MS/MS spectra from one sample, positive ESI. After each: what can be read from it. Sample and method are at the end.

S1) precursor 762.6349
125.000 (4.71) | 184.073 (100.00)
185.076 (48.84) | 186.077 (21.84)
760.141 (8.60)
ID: Lipid: PC O-35:0 (C43H88NO7P, [M+H]+). RT 401 s.
Peak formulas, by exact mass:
  125.000 C2H6O4P+
  184.073 C5H15NO4P+

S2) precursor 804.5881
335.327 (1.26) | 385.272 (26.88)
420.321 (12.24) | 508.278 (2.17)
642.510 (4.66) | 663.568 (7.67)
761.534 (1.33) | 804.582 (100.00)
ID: Level 3: related to PE O-40:7, with +C2H4 (+28.0313 Da). That gives C47H82NO7P ([M+H]+). The formula is firmer than the structure. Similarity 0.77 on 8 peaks. RT 466 s.
Peak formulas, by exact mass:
  420.321 C26H44O4+•
  804.582 precursor

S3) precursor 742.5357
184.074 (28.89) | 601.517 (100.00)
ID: The ion is C41H77NO8P+. Likely class: Glycerophospholipids. RT 393 s.
Peak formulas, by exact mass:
  184.074 C5H15NO4P+
  601.517 C39H69O4+

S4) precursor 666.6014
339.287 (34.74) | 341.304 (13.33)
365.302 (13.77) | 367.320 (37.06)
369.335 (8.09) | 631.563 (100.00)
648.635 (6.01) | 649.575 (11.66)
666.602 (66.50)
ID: DG 38:2, C41H76O5, [M+NH4]+; diacylglycerol by its class-specific fragments. RT 516 s.
Peak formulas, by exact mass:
  339.287 C21H39O3+
  341.304 C21H41O3+
  367.320 C23H43O3+
  369.335 C23H45O3+
  631.563 C41H75O4+ (H2O + NH3 lost)
  649.575 C41H77O5+ (NH3 lost)
  666.602 precursor

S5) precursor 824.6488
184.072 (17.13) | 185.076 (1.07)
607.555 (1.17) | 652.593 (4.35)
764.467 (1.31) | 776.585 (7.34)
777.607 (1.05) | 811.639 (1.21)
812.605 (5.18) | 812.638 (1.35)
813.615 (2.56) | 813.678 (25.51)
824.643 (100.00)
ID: Lipid: PC O-40:4 (C48H90NO7P, [M+H]+). RT 459 s.
Peak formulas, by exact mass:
  184.072 C5H15NO4P+
  824.643 precursor

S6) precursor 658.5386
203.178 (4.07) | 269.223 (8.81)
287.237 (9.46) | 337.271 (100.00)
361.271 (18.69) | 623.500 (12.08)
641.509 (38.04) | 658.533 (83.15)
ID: Formula C39H73NO5 ([M+Na]+), rings plus double bonds: 4. No structure assigned. RT 434 s.
Peak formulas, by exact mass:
  287.237 C20H31O+
  337.271 C19H38NaO3+
  641.509 C39H70NaO5+ (NH3 lost)
  658.533 precursor

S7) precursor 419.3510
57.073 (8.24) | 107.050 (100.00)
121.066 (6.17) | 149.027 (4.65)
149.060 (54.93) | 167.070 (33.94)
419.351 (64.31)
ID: The ion is C27H47O3+. Likely class: Fatty Acyls. Possibly formed in the source. RT 495 s.
Peak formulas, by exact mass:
  107.050 C7H7O+
  149.060 C9H9O2+
  167.070 C9H11O3+
  419.351 precursor

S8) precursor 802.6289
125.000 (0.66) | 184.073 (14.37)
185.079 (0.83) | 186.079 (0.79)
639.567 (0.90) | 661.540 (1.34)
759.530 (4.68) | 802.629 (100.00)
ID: [M+H]+ of PC 37:1, C45H88NO8P (rule-based lipid annotation). Sum composition; the individual chains are not resolved. RT 454 s.
Peak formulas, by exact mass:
  125.000 C2H6O4P+
  184.073 C5H15NO4P+
  802.629 precursor

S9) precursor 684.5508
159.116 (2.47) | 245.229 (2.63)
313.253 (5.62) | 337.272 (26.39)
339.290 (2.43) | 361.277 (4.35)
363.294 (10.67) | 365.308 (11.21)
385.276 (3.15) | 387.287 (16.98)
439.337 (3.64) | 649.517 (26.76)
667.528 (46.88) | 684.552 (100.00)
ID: The ion is C43H74NO5+. Likely class: Glycerolipids. RT 445 s.
Peak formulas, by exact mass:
  159.116 C12H15+
  313.253 C22H33O+
  337.272 C21H37O3+
  339.290 C21H39O3+
  363.294 C26H37N+•
  365.308 C26H39N+•
  385.276 C25H37O3+
  387.287 C25H39O3+
  649.517 C43H69O4+ (H2O + NH3 lost)
  667.528 C43H71O5+ (NH3 lost)
  684.552 precursor

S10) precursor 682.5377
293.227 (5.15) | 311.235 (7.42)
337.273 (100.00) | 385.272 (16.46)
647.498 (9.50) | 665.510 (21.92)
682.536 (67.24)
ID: Head-group and chain ions give diacylglycerol: DG 18:2_22:6, C43H68O5, [M+NH4]+. Double-bond positions are not determined. RT 429 s.
Peak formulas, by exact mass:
  293.227 C22H29+
  337.273 C21H37O3+
  385.272 C25H37O3+
  665.510 C43H69O5+ (NH3 lost)
  682.536 precursor

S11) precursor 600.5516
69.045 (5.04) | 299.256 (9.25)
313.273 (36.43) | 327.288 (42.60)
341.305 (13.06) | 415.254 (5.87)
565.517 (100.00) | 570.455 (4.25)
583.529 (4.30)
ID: [M+NH4]+ of DG 16:0_17:0, C36H70O5 (rule-based lipid annotation). Branching and the place of the chain on the backbone are not determined. RT 493 s.
Peak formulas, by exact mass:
  299.256 C18H35O3+
  313.273 C19H37O3+
  327.288 C20H39O3+
  341.305 C21H41O3+
  565.517 C36H69O4+ (H2O + NH3 lost)
  583.529 C36H71O5+ (NH3 lost)

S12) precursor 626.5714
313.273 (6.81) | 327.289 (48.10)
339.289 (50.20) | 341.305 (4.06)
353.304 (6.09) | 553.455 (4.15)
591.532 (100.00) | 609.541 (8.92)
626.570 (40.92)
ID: [M+NH4]+ of DG 17:0_18:1, C38H72O5 (rule-based lipid annotation). Double-bond positions are not determined. RT 496 s.
Peak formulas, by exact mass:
  313.273 C19H37O3+
  327.289 C20H39O3+
  339.289 C21H39O3+
  341.305 C21H41O3+
  353.304 C22H41O3+
  591.532 C38H71O4+ (H2O + NH3 lost)
  626.570 precursor

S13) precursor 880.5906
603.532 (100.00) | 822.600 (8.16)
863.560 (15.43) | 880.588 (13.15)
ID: C45H87NO13P+; most likely C45H83O13P as [M+NH4]+. No structure assigned. Likely class: Glycerophospholipids. RT 364 s.
Peak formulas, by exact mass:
  603.532 C39H71O4+
  863.560 C45H84O13P+ (NH3 lost)
  880.588 precursor

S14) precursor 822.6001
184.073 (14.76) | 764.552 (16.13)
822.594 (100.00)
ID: Level 4: C47H85NO8P+. RT 367 s.
Peak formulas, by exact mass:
  184.073 C5H15NO4P+
  822.594 precursor

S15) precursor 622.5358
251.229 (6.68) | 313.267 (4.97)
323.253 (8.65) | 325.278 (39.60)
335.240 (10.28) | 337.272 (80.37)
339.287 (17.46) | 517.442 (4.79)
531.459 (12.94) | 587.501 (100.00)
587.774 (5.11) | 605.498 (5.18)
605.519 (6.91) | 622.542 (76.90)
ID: The ion is C38H72NO5+. Likely class: Glycerolipids. RT 453 s.
Peak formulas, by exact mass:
  325.278 C23H35N+•
  337.272 C21H37O3+
  339.287 C21H39O3+
  587.501 C38H67O4+ (H2O + NH3 lost)
  622.542 precursor

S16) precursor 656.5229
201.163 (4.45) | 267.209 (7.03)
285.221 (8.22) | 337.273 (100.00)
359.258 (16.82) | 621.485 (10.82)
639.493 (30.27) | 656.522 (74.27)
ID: diacylglycerol; DG 18:2_20:5; C41H66O5; [M+NH4]+. Chain lengths come from the fragments; sn-positions and double-bond positions are open. RT 414 s.
Peak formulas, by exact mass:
  201.163 C15H21+
  267.209 C20H27+
  285.221 C20H29O+
  337.273 C21H37O3+
  359.258 C23H35O3+
  621.485 C41H65O4+ (H2O + NH3 lost)
  656.522 precursor

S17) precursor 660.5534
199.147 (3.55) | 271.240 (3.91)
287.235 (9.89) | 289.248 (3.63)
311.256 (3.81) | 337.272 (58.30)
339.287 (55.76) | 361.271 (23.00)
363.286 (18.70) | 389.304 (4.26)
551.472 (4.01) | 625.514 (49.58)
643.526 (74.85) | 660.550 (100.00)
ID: Best formula C39H75NO5 as [M+Na]+; not identified further. RT 455 s.
Peak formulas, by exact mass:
  199.147 C15H19+
  339.287 C19H40NaO3+
  363.286 C21H40NaO3+
  389.304 C23H42NaO3+
  643.526 C39H72NaO5+ (NH3 lost)
  660.550 precursor

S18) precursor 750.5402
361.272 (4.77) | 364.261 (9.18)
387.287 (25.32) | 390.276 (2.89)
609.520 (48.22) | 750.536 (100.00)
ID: C43H77NO7P+ fits the precursor and fragments; [M+H]+ of C43H76NO7P. Structure not assigned. RT 404 s.
Peak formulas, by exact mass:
  361.272 C23H37O3+
  364.261 C18H39NO4P+
  387.287 C25H39O3+
  390.276 C20H41NO4P+
  750.536 precursor

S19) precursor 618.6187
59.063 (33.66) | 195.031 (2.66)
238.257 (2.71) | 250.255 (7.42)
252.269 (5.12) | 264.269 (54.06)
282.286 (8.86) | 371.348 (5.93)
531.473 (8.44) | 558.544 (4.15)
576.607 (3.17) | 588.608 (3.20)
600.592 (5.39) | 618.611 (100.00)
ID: Level 3: Cer 18:1;O2/23:0 | C41H81NO3 | [M+H-H2O]+. Double-bond positions are not determined. RT 529 s.
Peak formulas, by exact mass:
  252.269 C17H34N+
  264.269 C18H34N+
  576.607 C39H78NO+ (C2H2O lost)
  588.608 C40H78NO+ (CH2O lost)
  618.611 precursor

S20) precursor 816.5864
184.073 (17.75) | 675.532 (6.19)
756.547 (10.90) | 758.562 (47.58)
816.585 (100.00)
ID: C48H83NO7P+; most likely C48H82NO7P as [M+H]+. No structure assigned. Likely class: Glycerophospholipids. RT 392 s.
Peak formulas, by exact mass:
  184.073 C5H15NO4P+
  756.547 C46H77O6P+•
  758.562 C46H79O6P+•
  816.585 precursor

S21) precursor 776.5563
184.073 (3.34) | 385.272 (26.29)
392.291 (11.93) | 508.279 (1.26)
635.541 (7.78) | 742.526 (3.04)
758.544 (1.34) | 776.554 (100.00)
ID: The ion is C45H79NO7P+. Likely class: Glycerophospholipids. RT 435 s.
Peak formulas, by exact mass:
  184.073 C5H15NO4P+
  392.291 C20H43NO4P+
  635.541 C43H71O3+
  742.526 C45H75O6P+•
  758.544 C45H77NO6P+ (H2O lost)
  776.554 precursor

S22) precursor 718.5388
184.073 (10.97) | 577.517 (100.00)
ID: The ion is C39H77NO8P+. Likely class: Glycerophospholipids. RT 411 s.
Peak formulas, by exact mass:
  184.073 C5H15NO4P+
  577.517 C37H69O4+

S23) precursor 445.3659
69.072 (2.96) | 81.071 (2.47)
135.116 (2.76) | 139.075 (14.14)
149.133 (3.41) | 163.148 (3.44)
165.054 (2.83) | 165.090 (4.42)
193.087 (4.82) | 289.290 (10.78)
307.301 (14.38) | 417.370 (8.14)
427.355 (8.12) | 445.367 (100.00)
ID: The ion is C29H49O3+. RT 360 s.
Peak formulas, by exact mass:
  135.116 C10H15+
  139.075 C8H11O2+
  149.133 C11H17+
  163.148 C12H19+
  165.054 C9H9O3+
  165.090 C10H13O2+
  193.087 C11H13O3+
  289.290 C21H37+
  307.301 C21H39O+
  417.370 C28H49O2+ (CO lost)
  427.355 C29H47O2+ (H2O lost)
  445.367 precursor

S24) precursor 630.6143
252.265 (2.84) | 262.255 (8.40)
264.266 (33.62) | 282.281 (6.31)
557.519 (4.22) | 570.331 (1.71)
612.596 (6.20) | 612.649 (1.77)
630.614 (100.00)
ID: Precursor ion composition C42H80NO2+; no structure assigned. RT 516 s.
Peak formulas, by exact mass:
  282.281 C18H36NO+
  630.614 precursor

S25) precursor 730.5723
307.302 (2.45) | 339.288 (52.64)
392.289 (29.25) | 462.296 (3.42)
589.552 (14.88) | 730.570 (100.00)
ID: The ion is C41H81NO7P+. Likely class: Glycerophospholipids. RT 463 s.
Peak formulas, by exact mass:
  339.288 C21H39O3+
  462.296 C23H45NO6P+
  589.552 C39H73O3+
  730.570 precursor

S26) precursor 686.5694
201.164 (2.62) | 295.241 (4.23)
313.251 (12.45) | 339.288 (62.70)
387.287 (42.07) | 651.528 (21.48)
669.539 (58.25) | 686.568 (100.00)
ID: C43H76NO5+; most likely C43H72O5 as [M+NH4]+. No structure assigned. Likely class: Glycerolipids. RT 465 s.
Peak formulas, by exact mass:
  201.164 C15H21+
  295.241 C22H31+
  313.251 C22H33O+
  339.288 C21H39O3+
  387.287 C25H39O3+
  686.568 precursor

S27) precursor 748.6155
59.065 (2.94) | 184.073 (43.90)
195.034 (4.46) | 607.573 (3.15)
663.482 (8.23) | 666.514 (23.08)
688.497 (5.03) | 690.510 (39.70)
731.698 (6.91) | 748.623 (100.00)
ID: ether phosphatidylcholine; PC O-34:0; C42H86NO7P; [M+H]+. RT 453 s.
Peak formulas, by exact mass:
  184.073 C5H15NO4P+
  748.623 precursor

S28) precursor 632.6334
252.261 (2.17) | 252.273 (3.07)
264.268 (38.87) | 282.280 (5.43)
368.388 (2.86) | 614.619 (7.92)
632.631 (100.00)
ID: Tentative composition C42H82NO2+. Another ion of the same compound would help confirm this. RT 542 s.
Peak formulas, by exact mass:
  264.268 C18H34N+
  282.280 C18H36NO+
  368.388 C24H50NO+
  632.631 precursor

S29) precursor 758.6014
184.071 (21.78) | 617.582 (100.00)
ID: The ion is C43H85NO7P+. Likely class: Glycerophospholipids. RT 479 s.

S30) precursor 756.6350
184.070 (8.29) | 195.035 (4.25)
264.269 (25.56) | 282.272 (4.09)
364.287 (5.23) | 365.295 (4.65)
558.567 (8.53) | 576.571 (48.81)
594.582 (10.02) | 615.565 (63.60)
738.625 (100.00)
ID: C44H86NO8+; most likely C44H85NO8 as [M+H]+. No structure assigned. Likely class: Sphingolipids. RT 448 s.
Peak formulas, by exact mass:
  264.269 C18H34N+
  576.571 C38H74NO2+
  594.582 C38H76NO3+
  738.625 C44H84NO7+ (H2O lost)

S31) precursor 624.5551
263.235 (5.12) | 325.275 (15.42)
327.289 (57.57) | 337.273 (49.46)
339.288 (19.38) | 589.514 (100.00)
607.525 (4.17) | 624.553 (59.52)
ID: Level 3: DG 35:2 | C38H70O5 | [M+NH4]+. RT 475 s.
Peak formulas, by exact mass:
  263.235 C18H31O+
  325.275 C20H37O3+
  327.289 C20H39O3+
  337.273 C21H37O3+
  339.288 C21H39O3+
  624.553 precursor

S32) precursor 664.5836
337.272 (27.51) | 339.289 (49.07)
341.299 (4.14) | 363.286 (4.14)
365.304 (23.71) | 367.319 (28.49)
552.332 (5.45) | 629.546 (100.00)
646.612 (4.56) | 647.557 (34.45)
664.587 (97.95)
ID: diacylglycerol; DG 38:3; C41H74O5; [M+NH4]+. RT 496 s.
Peak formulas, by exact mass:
  337.272 C21H37O3+
  339.289 C21H39O3+
  365.304 C23H41O3+
  367.319 C23H43O3+
  629.546 C41H73O4+ (H2O + NH3 lost)
  647.557 C41H75O5+ (NH3 lost)
  664.587 precursor

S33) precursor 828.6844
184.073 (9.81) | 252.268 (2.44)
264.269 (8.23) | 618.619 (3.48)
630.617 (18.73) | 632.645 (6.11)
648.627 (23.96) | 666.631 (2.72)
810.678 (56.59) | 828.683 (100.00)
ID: Formula C48H93NO9 ([M+H]+), rings plus double bonds: 3. No structure assigned. RT 499 s.
Peak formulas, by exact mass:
  184.073 C9H12O4+•
  252.268 C17H34N+
  264.269 C18H34N+
  618.619 C41H80NO2+
  630.617 C42H80NO2+
  648.627 C42H82NO3+
  810.678 C48H92NO8+ (H2O lost)
  828.683 precursor

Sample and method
Organism: Mus musculus
Sample metadata: health: diabetic; method: positive ion mode; material: Plasma; genotype: db/db diabetic
Study: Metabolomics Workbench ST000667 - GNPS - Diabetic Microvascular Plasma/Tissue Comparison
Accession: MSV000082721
